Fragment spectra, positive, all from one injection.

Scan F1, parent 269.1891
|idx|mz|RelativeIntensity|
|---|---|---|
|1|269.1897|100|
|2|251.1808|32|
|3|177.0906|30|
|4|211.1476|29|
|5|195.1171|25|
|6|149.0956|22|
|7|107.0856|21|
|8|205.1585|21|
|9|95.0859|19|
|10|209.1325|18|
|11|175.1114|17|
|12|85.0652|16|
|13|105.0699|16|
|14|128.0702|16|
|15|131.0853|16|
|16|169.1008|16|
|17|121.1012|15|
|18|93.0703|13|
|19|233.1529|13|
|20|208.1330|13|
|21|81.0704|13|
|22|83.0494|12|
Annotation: The ion is C19H25O+. May be an in-source fragment. Elutes at 8.5 min.
Peak assignments: 269.1897: C19H25O+ precursor; 251.1808: C19H23+ (H2O lost); 211.1476: C16H19+ (C3H6O lost); 209.1325: C16H17+ (C3H8O lost); 205.1585: C14H21O+ (C5H4 lost); 195.1171: C15H15+ (C4H10O lost); 175.1114: C12H15O+ (C7H10 lost); 169.1008: C13H13+; 149.0956: C10H13O+; 131.0853: C10H11+; 121.1012: C9H13+; 107.0856: C8H11+; 105.0699: C8H9+; 95.0859: C7H11+; 93.0703: C7H9+; 85.0652: C5H9O+; 83.0494: C5H7O+; 81.0704: C6H9+

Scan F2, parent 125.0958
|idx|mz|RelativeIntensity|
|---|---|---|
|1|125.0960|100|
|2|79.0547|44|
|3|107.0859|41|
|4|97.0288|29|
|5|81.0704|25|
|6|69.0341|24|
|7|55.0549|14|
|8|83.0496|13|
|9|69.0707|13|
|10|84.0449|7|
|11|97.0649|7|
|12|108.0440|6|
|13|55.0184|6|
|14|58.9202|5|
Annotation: The ion is C8H13O+. Elutes at 8.5 min.
Peak assignments: 125.0960: C8H13O+ precursor; 107.0859: C8H11+ (H2O lost); 97.0649: C6H9O+ (C2H4 lost); 83.0496: C5H7O+ (C3H6 lost); 81.0704: C6H9+ (C2H4O lost); 79.0547: C6H7+ (C2H6O lost); 69.0707: C5H9+ (C3H4O lost); 69.0341: C4H5O+ (C4H8 lost); 55.0549: C4H7+ (C4H6O lost); 55.0184: C3H3O+ (C5H10 lost)

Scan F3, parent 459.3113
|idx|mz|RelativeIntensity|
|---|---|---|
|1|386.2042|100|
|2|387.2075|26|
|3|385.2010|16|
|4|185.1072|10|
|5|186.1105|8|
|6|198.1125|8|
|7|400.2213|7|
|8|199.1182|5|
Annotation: No annotation. Elutes at 8.5 min.

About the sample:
Listed for the study as a whole: Bacteria, Fungi
Acquired on: Q Exactive Plus
Preparation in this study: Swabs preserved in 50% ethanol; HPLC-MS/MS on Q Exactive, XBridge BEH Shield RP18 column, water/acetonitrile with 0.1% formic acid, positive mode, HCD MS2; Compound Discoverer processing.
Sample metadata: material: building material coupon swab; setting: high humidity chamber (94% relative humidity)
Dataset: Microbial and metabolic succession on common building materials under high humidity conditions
